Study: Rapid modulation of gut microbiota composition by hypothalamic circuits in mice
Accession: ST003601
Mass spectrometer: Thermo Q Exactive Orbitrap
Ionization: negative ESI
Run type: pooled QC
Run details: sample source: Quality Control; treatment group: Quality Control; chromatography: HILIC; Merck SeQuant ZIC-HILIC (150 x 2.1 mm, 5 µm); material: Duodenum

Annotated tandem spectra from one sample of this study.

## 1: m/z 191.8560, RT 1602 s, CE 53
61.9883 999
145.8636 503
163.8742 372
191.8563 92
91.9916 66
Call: No confident match or formula.

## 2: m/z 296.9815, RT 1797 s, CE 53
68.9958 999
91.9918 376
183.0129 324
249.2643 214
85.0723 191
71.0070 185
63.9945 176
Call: Composition C5H4F6NaO6-; not identified further. This ion alone may not settle the call.

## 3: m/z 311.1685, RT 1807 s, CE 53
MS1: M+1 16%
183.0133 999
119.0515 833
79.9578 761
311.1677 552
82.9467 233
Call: Ion C17H27O3S-, likely [M-H]- of C17H28O3S; structure open. Class: Benzene and substituted derivatives.
Structure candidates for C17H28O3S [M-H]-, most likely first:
- 0.11 C11-LAS, CCCCCCC(CCCC)c1ccc(S(=O)(=O)O)cc1
- 0.07 4-undecan-3-ylbenzenesulfonic acid, CCCCCCCCC(CC)c1ccc(S(=O)(=O)O)cc1
- 0.05 4-undecan-6-ylbenzenesulfonic acid, CCCCCC(CCCCC)c1ccc(S(=O)(=O)O)cc1
- 0.05 4-undecan-4-ylbenzenesulfonic acid, CCCCCCCC(CCC)c1ccc(S(=O)(=O)O)cc1 (in silico)
- 0.72 not listed
Assigned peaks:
- 183.0133 C8H7O3S-
- 311.1677 precursor

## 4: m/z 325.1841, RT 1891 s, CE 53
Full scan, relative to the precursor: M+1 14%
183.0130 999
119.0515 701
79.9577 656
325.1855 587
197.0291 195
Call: Ion C18H29O3S-, likely [M-H]- of C18H30O3S; structure open. Class: Benzene and substituted derivatives.
Structure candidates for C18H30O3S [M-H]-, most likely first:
- 0.14 4-dodecan-3-ylbenzenesulfonic acid, CCCCCCCCCC(CC)c1ccc(S(=O)(=O)O)cc1
- 0.05 2-dodecan-3-ylbenzenesulfonic acid, CCCCCCCCCC(CC)c1ccccc1S(=O)(=O)O
- 0.05 4-dodecan-2-ylbenzenesulfonic acid, CCCCCCCCCCC(C)c1ccc(S(=O)(=O)O)cc1
- 0.76 not listed
Assigned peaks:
- 183.0130 C8H7O3S-
- 325.1855 precursor

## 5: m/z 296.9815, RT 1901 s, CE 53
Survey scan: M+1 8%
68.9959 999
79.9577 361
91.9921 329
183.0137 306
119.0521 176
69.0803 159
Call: Composition C5H4F6NaO6-; not identified further. This ion alone may not settle the call.
